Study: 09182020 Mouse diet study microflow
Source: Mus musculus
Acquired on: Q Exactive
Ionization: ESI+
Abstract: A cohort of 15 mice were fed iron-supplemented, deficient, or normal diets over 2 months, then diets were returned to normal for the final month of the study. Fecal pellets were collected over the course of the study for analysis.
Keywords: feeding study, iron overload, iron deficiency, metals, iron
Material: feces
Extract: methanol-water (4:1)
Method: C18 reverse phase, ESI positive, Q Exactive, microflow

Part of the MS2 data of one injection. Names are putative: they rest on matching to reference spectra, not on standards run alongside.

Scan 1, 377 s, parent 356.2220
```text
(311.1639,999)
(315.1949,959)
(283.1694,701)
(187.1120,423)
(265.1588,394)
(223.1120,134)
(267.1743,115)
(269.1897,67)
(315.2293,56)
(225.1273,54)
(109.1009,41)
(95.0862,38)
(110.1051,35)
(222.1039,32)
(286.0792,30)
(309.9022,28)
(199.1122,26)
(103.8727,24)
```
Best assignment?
The ion is C22H30NO3+. Another ion of the same compound would help confirm this. (p = 0.93).
Annotated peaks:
- 109.1009 C8H13+
- 187.1120 C13H15O+
- 223.1120 C16H15O+
- 225.1273 C16H17O+
- 265.1588 C19H21O+ loss of C3H9NO2
- 267.1743 C19H23O+ loss of C3H7NO2
- 269.1897 C19H25O+ loss of C3H5NO2
- 283.1694 C19H23O2+ loss of C3H7NO
- 311.1639 C20H23O3+ loss of C2H7N

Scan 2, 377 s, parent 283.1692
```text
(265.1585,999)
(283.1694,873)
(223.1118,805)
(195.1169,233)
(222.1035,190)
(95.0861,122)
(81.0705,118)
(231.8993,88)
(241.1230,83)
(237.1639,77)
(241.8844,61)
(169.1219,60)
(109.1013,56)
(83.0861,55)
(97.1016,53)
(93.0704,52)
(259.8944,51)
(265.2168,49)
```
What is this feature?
The ion is C19H23O2+. (p = 1.00).
Annotated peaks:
- 81.0705 C6H9+
- 83.0861 C6H11+
- 93.0704 C7H9+
- 95.0861 C7H11+
- 97.1016 C7H13+
- 109.1013 C8H13+
- 169.1219 C10H17O2+
- 195.1169 C15H15+ loss of C4H8O2
- 222.1035 C16H14O+•
- 223.1118 C16H15O+ loss of C3H8O
- 237.1639 C18H21+ loss of CH2O2
- 241.1230 C16H17O2+ loss of C3H6
- 265.1585 C19H21O+ loss of H2O
- 283.1694 precursor

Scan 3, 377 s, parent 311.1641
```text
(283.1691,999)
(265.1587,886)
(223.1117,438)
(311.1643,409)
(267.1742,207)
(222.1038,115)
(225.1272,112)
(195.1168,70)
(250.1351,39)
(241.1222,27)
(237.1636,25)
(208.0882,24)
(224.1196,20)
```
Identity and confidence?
The ion is C20H23O3+. (p = 0.97) Possibly an in-source product of 1.
Annotated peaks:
- 195.1168 C15H15+
- 222.1038 C16H14O+•
- 223.1117 C16H15O+ loss of C4H8O2
- 225.1272 C16H17O+ loss of C4H6O2
- 265.1587 C19H21O+ loss of CH2O2
- 267.1742 C19H23O+ loss of CO2
- 283.1691 C19H23O2+ loss of CO
- 311.1643 precursor

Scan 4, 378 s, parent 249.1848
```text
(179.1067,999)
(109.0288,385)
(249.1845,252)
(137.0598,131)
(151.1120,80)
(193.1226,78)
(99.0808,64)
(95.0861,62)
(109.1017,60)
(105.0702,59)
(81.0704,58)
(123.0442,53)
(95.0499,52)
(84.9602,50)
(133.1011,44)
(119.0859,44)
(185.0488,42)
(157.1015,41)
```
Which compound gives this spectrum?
The ion is C16H25O2+. (p = 0.99).
Annotated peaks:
- 81.0704 C6H9+
- 95.0499 C6H7O+
- 95.0861 C7H11+
- 99.0808 C6H11O+
- 105.0702 C8H9+
- 109.0288 C6H5O2+
- 109.1017 C8H13+
- 119.0859 C9H11+
- 123.0442 C7H7O2+
- 133.1011 C10H13+
- 137.0598 C8H9O2+
- 151.1120 C10H15O+ loss of C6H10O
- 179.1067 C11H15O2+ loss of C5H10
- 193.1226 C12H17O2+ loss of C4H8
- 249.1845 precursor

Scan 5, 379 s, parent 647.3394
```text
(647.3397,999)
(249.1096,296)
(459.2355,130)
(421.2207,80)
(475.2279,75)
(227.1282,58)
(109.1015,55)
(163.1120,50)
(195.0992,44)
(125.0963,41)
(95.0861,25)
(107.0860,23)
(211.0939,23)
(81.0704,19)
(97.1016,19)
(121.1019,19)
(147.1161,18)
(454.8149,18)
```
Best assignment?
The ion is C33H52NaO11+. Another ion of the same compound would help confirm this. (p = 0.93).
Annotated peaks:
- 81.0704 C6H9+
- 95.0861 C7H11+
- 97.1016 C7H13+
- 107.0860 C8H11+
- 109.1015 C8H13+
- 121.1019 C9H13+
- 125.0963 C8H13O+
- 163.1120 C11H15O+
- 195.0992 C9H16NaO3+
- 211.0939 C9H16NaO4+
- 227.1282 C12H19O4+
- 249.1096 C12H18NaO4+
- 421.2207 C21H34NaO7+
- 459.2355 C24H36NaO7+
- 647.3397 precursor

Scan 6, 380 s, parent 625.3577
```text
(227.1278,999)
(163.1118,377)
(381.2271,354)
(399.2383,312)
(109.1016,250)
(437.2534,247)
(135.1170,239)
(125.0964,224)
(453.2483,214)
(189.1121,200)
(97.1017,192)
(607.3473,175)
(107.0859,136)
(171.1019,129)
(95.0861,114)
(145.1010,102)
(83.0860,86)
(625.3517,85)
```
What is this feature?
The ion is C33H53O11+. (p = 0.95).
Annotated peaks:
- 83.0860 C6H11+
- 95.0861 C7H11+
- 97.1017 C7H13+
- 107.0859 C8H11+
- 109.1016 C8H13+
- 125.0964 C8H13O+
- 135.1170 C10H15+
- 145.1010 C11H13+
- 163.1118 C11H15O+
- 171.1019 C9H15O3+
- 189.1121 C9H17O4+
- 227.1278 C12H19O4+
- 381.2271 C21H33O6+
- 399.2383 C21H35O7+
- 437.2534 C24H37O7+
- 453.2483 C24H37O8+
- 607.3473 C33H51O10+ loss of H2O

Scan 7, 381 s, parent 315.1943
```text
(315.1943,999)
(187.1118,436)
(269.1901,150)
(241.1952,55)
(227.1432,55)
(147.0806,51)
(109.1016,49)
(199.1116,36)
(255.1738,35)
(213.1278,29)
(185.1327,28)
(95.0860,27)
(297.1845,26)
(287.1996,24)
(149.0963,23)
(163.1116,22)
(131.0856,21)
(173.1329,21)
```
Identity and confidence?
Formula C20H26O3, ion [M+H]+. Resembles 1,4a-dimethyl-9-oxo-7-propan-2-yl-3,4,10,10a-tetrahydro-2H-phenanthrene-1-carboxylic acid (CC(C)c1ccc2c(c1)C(=O)CC1C(C)(C(=O)O)CCCC21C) but not peak for peak; possibly an isomer.
Annotated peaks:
- 131.0856 C10H11+
- 147.0806 C10H11O+
- 173.1329 C13H17+
- 187.1118 C13H15O+
- 199.1116 C14H15O+
- 213.1278 C15H17O+
- 227.1432 C16H19O+ loss of C4H8O2
- 269.1901 C19H25O+ loss of CH2O2
- 315.1943 precursor

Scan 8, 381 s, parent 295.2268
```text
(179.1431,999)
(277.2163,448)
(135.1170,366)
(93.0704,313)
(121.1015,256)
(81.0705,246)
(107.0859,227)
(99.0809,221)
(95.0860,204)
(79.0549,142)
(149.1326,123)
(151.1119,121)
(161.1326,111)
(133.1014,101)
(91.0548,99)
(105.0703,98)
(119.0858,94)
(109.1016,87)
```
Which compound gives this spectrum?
C18H30O3, seen as [M+H]+: FA 18:3;O. Only the carbons, unsaturation and extra oxygens of the chain are known.
Annotated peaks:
- 79.0549 C6H7+
- 81.0705 C6H9+
- 91.0548 C7H7+
- 93.0704 C7H9+
- 95.0860 C7H11+
- 99.0809 C6H11O+
- 105.0703 C8H9+
- 107.0859 C8H11+
- 109.1016 C8H13+
- 119.0858 C9H11+
- 121.1015 C9H13+
- 133.1014 C10H13+
- 135.1170 C10H15+
- 149.1326 C11H17+
- 151.1119 C10H15O+
- 161.1326 C12H17+
- 179.1431 C12H19O+
- 277.2163 C18H29O2+ loss of H2O

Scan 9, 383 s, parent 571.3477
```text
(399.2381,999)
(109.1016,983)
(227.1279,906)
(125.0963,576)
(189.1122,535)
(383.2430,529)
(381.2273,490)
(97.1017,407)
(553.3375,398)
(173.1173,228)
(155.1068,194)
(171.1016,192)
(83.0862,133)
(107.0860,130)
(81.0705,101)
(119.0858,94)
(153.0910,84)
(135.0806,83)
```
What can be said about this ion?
The ion is C30H51O10+. (p = 0.92).
Annotated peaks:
- 81.0705 C6H9+
- 83.0862 C6H11+
- 97.1017 C7H13+
- 107.0860 C8H11+
- 109.1016 C8H13+
- 119.0858 C9H11+
- 125.0963 C8H13O+
- 135.0806 C9H11O+
- 153.0910 C9H13O2+
- 155.1068 C9H15O2+
- 171.1016 C9H15O3+
- 173.1173 C9H17O3+
- 189.1122 C9H17O4+
- 227.1279 C12H19O4+
- 381.2273 C21H33O6+
- 383.2430 C21H35O6+
- 399.2381 C21H35O7+
- 553.3375 C30H49O9+ loss of H2O

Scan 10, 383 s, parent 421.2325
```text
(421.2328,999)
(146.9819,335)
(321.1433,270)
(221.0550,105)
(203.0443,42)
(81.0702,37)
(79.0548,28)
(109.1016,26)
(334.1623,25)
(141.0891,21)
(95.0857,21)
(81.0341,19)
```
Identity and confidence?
Ion C18H39NaO7P+, likely [M+Na]+ of C18H39O7P; structure open. (p = 0.99).
Annotated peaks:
- 79.0548 C6H7+
- 81.0341 C5H5O+
- 81.0702 C6H9+
- 95.0857 C7H11+
- 109.1016 C8H13+
- 141.0891 C6H14NaO2+
- 146.9819 C2H5NaO4P+
- 203.0443 C6H13NaO4P+
- 221.0550 C6H15NaO5P+
- 421.2328 precursor
Candidates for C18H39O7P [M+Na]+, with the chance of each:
- Tri(butoxyethyl)phosphate, CCCCOCCOP(=O)(OCCOCCCC)OCCOCCCC 0.17
- something else 0.83

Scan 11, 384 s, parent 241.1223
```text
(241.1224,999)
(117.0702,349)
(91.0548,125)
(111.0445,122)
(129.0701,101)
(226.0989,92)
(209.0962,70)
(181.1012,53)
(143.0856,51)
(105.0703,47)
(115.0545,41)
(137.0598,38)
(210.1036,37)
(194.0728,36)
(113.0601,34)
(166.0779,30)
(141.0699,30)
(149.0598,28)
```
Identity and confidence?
The ion is C16H17O2+. (p = 1.00).
Annotated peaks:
- 91.0548 C7H7+
- 105.0703 C8H9+
- 111.0445 C6H7O2+
- 113.0601 C6H9O2+
- 115.0545 C9H7+
- 117.0702 C9H9+
- 129.0701 C10H9+
- 137.0598 C8H9O2+
- 141.0699 C11H9+
- 143.0856 C11H11+ loss of C5H6O2
- 149.0598 C9H9O2+ loss of C7H8
- 181.1012 C14H13+ loss of C2H4O2
- 194.0728 C14H10O+•
- 209.0962 C15H13O+ loss of CH4O
- 210.1036 C15H14O+•
- 226.0989 C15H14O2+•
- 241.1224 precursor

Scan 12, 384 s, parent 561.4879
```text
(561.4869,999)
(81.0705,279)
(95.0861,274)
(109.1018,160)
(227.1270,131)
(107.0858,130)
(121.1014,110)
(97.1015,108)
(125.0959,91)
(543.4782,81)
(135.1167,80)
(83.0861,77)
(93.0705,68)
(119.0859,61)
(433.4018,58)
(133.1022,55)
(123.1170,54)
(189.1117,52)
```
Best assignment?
The ion is C36H65O4+. (p = 1.00).
Annotated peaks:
- 81.0705 C6H9+
- 83.0861 C6H11+
- 93.0705 C7H9+
- 95.0861 C7H11+
- 97.1015 C7H13+
- 107.0858 C8H11+
- 109.1018 C8H13+
- 119.0859 C9H11+
- 121.1014 C9H13+
- 123.1170 C9H15+
- 125.0959 C8H13O+
- 133.1022 C10H13+
- 135.1167 C10H15+
- 189.1117 C9H17O4+
- 543.4782 C36H63O3+ loss of H2O
- 561.4869 precursor

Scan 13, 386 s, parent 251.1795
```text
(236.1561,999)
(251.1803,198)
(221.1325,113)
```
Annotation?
Tentative composition C19H23+. (p = 0.76).
Annotated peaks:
- 221.1325 C17H17+ loss of C2H6
- 236.1561 C18H20+•
- 251.1803 precursor

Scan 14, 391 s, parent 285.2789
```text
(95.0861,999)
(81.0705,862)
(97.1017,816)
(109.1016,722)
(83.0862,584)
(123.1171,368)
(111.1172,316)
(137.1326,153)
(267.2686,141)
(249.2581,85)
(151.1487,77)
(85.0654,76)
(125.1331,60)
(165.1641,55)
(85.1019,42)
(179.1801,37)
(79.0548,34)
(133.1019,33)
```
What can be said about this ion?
The ion is C18H37O2+. (p = 1.00).
Annotated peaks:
- 81.0705 C6H9+
- 83.0862 C6H11+
- 85.0654 C5H9O+
- 85.1019 C6H13+
- 95.0861 C7H11+
- 97.1017 C7H13+
- 109.1016 C8H13+
- 111.1172 C8H15+
- 123.1171 C9H15+
- 125.1331 C9H17+
- 137.1326 C10H17+
- 151.1487 C11H19+
- 249.2581 C18H33+ loss of 2 H2O
- 267.2686 C18H35O+ loss of H2O

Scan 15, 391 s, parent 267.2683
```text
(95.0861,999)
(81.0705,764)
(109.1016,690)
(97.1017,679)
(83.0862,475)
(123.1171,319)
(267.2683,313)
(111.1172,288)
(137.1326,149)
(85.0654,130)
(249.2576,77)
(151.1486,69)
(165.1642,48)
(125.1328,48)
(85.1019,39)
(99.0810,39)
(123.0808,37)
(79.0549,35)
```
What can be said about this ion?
The ion is C18H35O+. (p = 1.00).
Annotated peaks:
- 81.0705 C6H9+
- 83.0862 C6H11+
- 85.0654 C5H9O+
- 95.0861 C7H11+
- 97.1017 C7H13+
- 109.1016 C8H13+
- 111.1172 C8H15+
- 123.1171 C9H15+
- 125.1328 C9H17+
- 137.1326 C10H17+
- 151.1486 C11H19+
- 165.1642 C12H21+
- 249.2576 C18H33+ loss of H2O
- 267.2683 precursor

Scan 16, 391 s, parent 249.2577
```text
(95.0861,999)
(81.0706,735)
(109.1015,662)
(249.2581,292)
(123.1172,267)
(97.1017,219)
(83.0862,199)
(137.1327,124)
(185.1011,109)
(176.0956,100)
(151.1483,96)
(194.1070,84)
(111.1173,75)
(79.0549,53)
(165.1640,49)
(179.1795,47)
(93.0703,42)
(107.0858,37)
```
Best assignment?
The ion is C18H33+. (p = 1.00).
Annotated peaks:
- 79.0549 C6H7+
- 81.0706 C6H9+
- 83.0862 C6H11+
- 93.0703 C7H9+
- 95.0861 C7H11+
- 97.1017 C7H13+
- 109.1015 C8H13+
- 111.1173 C8H15+
- 123.1172 C9H15+
- 137.1327 C10H17+
- 151.1483 C11H19+ loss of C7H14
- 165.1640 C12H21+ loss of C6H12
- 179.1795 C13H23+ loss of C5H10
- 249.2581 precursor

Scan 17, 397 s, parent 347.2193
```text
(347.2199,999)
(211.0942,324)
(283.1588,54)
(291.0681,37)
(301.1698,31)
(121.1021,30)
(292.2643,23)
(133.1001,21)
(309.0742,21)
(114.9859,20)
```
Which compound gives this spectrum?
The ion is C19H32NaO4+. Another ion of the same compound would help confirm this. (p = 0.95).
Annotated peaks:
- 121.1021 C9H13+
- 211.0942 C9H16NaO4+
- 347.2199 precursor

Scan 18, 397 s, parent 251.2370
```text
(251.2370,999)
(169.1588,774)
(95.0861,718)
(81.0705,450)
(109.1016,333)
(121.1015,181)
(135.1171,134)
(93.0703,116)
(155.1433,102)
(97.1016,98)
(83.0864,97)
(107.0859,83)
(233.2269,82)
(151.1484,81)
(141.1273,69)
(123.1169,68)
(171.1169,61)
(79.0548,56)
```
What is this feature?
The ion is C17H31O+. (p = 0.99).
Annotated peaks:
- 79.0548 C6H7+
- 81.0705 C6H9+
- 83.0864 C6H11+
- 93.0703 C7H9+
- 95.0861 C7H11+
- 97.1016 C7H13+
- 107.0859 C8H11+
- 109.1016 C8H13+
- 121.1015 C9H13+
- 123.1169 C9H15+
- 135.1171 C10H15+
- 141.1273 C9H17O+
- 151.1484 C11H19+
- 155.1433 C10H19O+ loss of C7H12
- 169.1588 C11H21O+ loss of C6H10
- 233.2269 C17H29+ loss of H2O
- 251.2370 precursor

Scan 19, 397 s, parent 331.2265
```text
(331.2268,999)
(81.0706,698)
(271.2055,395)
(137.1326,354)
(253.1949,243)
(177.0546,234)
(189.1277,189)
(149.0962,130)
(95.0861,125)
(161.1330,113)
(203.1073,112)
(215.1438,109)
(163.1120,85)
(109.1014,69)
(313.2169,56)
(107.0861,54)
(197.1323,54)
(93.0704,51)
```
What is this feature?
The ion is C21H31O3+. (p = 1.00).
Annotated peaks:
- 81.0706 C6H9+
- 93.0704 C7H9+
- 95.0861 C7H11+
- 107.0861 C8H11+
- 109.1014 C8H13+
- 137.1326 C10H17+
- 149.0962 C10H13O+
- 161.1330 C12H17+
- 163.1120 C11H15O+
- 177.0546 C10H9O3+
- 189.1277 C13H17O+
- 197.1323 C15H17+
- 203.1073 C13H15O2+
- 215.1438 C15H19O+
- 253.1949 C19H25+ loss of C2H6O3
- 271.2055 C19H27O+ loss of C2H4O2
- 313.2169 C21H29O2+ loss of H2O
- 331.2268 precursor

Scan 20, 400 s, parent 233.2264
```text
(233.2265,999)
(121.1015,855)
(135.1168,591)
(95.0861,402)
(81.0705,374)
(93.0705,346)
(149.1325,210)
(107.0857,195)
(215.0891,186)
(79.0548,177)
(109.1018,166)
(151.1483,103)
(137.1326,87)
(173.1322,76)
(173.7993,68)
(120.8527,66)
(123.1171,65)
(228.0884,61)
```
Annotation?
The ion is C17H29+. (p = 1.00).
Annotated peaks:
- 79.0548 C6H7+
- 81.0705 C6H9+
- 93.0705 C7H9+
- 95.0861 C7H11+
- 107.0857 C8H11+
- 109.1018 C8H13+
- 121.1015 C9H13+
- 123.1171 C9H15+
- 135.1168 C10H15+ loss of C7H14
- 137.1326 C10H17+ loss of C7H12
- 149.1325 C11H17+ loss of C6H12
- 151.1483 C11H19+ loss of C6H10
- 233.2265 precursor

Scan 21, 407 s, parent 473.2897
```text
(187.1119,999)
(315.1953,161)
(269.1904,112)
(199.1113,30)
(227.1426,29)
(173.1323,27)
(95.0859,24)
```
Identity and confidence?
Formula only (level 4): ion C28H41O6+; adduct uncertain.
Annotated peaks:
- 187.1119 C13H15O+
- 269.1904 C19H25O+
- 315.1953 C20H27O3+

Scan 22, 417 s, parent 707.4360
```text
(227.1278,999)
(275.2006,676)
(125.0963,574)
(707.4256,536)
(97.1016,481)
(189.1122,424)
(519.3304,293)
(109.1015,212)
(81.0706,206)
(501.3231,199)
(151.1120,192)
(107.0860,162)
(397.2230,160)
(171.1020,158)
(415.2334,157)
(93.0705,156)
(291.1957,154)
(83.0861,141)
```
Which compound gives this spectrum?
Formula only (level 4): C39H62O11, [M+H]+.
Annotated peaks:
- 81.0706 C6H9+
- 83.0861 C6H11+
- 93.0705 C7H9+
- 97.1016 C7H13+
- 107.0860 C8H11+
- 109.1015 C8H13+
- 125.0963 C8H13O+
- 151.1120 C10H15O+
- 171.1020 C9H15O3+
- 189.1122 C9H17O4+
- 227.1278 C12H19O4+
- 275.2006 C18H27O2+
- 291.1957 C18H27O3+
- 397.2230 C21H33O7+
- 415.2334 C21H35O8+
- 501.3231 C30H45O6+

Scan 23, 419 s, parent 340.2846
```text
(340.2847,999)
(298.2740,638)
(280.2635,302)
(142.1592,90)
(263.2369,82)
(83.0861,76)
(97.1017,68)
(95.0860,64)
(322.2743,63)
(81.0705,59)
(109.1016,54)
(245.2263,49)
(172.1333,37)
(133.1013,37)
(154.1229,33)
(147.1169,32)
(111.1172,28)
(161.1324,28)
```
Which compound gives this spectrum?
The ion is C20H38NO3+. (p = 0.99).
Annotated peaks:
- 81.0705 C6H9+
- 83.0861 C6H11+
- 95.0860 C7H11+
- 97.1017 C7H13+
- 109.1016 C8H13+
- 111.1172 C8H15+
- 133.1013 C10H13+
- 142.1592 C9H20N+
- 147.1169 C11H15+
- 154.1229 C9H16NO+
- 161.1324 C12H17+
- 172.1333 C9H18NO2+
- 245.2263 C18H29+ loss of C2H9NO3
- 263.2369 C18H31O+ loss of C2H7NO2
- 280.2635 C18H34NO+ loss of C2H4O2
- 298.2740 C18H36NO2+ loss of C2H2O
- 322.2743 C20H36NO2+ loss of H2O
- 340.2847 precursor

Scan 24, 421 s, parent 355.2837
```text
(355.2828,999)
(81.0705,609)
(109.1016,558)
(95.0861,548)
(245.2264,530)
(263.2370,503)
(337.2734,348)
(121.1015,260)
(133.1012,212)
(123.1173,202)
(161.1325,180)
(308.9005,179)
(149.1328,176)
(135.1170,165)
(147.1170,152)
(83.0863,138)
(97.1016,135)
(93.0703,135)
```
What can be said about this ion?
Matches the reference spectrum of MG 18:2: C21H38O4, ion [M+H]+.
Annotated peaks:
- 81.0705 C6H9+
- 83.0863 C6H11+
- 93.0703 C7H9+
- 95.0861 C7H11+
- 97.1016 C7H13+
- 109.1016 C8H13+
- 121.1015 C9H13+
- 123.1173 C9H15+
- 133.1012 C10H13+
- 135.1170 C10H15+
- 147.1170 C11H15+
- 149.1328 C11H17+
- 161.1325 C12H17+
- 245.2264 C18H29+
- 263.2370 C18H31O+ loss of C3H8O3
- 355.2828 precursor

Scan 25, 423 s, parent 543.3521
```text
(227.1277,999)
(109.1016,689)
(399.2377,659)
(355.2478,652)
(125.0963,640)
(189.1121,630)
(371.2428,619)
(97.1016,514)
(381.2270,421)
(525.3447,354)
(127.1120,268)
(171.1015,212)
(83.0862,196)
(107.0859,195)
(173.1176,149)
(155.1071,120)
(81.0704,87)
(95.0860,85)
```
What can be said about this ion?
Level 4: C29H50O9 | [M+H]+.
Annotated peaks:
- 81.0704 C6H9+
- 83.0862 C6H11+
- 95.0860 C7H11+
- 97.1016 C7H13+
- 107.0859 C8H11+
- 109.1016 C8H13+
- 125.0963 C8H13O+
- 127.1120 C8H15O+
- 155.1071 C9H15O2+
- 171.1015 C9H15O3+
- 173.1176 C9H17O3+
- 189.1121 C9H17O4+
- 227.1277 C12H19O4+
- 355.2478 C20H35O5+
- 371.2428 C20H35O6+
- 381.2270 C21H33O6+
- 399.2377 C21H35O7+
- 525.3447 C29H49O8+ loss of H2O

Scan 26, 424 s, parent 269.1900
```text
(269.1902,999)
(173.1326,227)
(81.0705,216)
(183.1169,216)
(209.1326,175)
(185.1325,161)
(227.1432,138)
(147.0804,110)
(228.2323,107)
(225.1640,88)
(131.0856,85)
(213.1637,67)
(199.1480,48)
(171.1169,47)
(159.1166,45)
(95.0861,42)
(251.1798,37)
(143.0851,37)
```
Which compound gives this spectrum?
The ion is C19H25O+. (p = 1.00).
Annotated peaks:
- 81.0705 C6H9+
- 95.0861 C7H11+
- 131.0856 C10H11+
- 143.0851 C11H11+
- 147.0804 C10H11O+
- 159.1166 C12H15+
- 171.1169 C13H15+ loss of C6H10O
- 173.1326 C13H17+ loss of C6H8O
- 183.1169 C14H15+ loss of C5H10O
- 185.1325 C14H17+ loss of C5H8O
- 199.1480 C15H19+ loss of C4H6O
- 209.1326 C16H17+ loss of C3H8O
- 213.1637 C16H21+ loss of C3H4O
- 225.1640 C17H21+ loss of C2H4O
- 227.1432 C16H19O+ loss of C3H6
- 251.1798 C19H23+ loss of H2O
- 269.1902 precursor

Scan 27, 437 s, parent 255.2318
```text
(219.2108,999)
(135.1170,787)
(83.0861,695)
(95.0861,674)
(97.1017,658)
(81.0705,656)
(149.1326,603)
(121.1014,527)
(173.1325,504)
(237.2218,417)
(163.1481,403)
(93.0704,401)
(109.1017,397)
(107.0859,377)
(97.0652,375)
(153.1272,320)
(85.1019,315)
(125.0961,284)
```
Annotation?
The ion is C16H31O2+. (p = 1.00).
Annotated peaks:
- 81.0705 C6H9+
- 83.0861 C6H11+
- 85.1019 C6H13+
- 93.0704 C7H9+
- 95.0861 C7H11+
- 97.0652 C6H9O+
- 97.1017 C7H13+
- 107.0859 C8H11+
- 109.1017 C8H13+
- 121.1014 C9H13+
- 125.0961 C8H13O+
- 135.1170 C10H15+
- 153.1272 C10H17O+
- 219.2108 C16H27+ loss of 2 H2O
- 237.2218 C16H29O+ loss of H2O

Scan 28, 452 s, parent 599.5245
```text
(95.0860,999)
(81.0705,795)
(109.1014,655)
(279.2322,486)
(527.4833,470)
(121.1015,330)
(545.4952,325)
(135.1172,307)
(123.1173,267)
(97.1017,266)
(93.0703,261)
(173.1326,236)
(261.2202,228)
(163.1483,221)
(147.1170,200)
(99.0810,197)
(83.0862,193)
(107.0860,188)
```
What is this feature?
Ion C36H71O6+, likely [M+H]+ of C36H70O6; structure open. (p = 0.96).
Annotated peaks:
- 81.0705 C6H9+
- 83.0862 C6H11+
- 93.0703 C7H9+
- 95.0860 C7H11+
- 97.1017 C7H13+
- 99.0810 C6H11O+
- 107.0860 C8H11+
- 109.1014 C8H13+
- 121.1015 C9H13+
- 123.1173 C9H15+
- 135.1172 C10H15+
- 147.1170 C11H15+
- 163.1483 C12H19+
- 173.1326 C13H17+
- 279.2322 C18H31O2+
- 527.4833 C36H63O2+ loss of H8O4
- 545.4952 C36H65O3+ loss of 3 H2O

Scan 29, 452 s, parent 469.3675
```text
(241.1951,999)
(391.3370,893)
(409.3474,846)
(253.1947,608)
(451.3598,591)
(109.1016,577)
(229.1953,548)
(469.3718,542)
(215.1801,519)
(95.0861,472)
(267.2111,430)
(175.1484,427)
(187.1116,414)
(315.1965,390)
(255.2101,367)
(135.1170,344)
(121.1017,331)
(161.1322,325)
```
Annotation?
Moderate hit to methyl betulonate, C=C(C)C1CCC2(C(=O)OC)CCC3(C)C(CCC4C5(C)CCC(=O)C(C)(C)C5CCC43C)C12; C31H48O3 as [M+H]+. The formula is firmer than the structure.
Annotated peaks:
- 95.0861 C7H11+
- 109.1016 C8H13+
- 121.1017 C9H13+
- 135.1170 C10H15+
- 161.1322 C12H17+
- 175.1484 C13H19+
- 215.1801 C16H23+
- 229.1953 C17H25+
- 241.1951 C18H25+
- 391.3370 C29H43+ loss of C2H6O3
- 409.3474 C29H45O+ loss of C2H4O2
- 469.3718 precursor
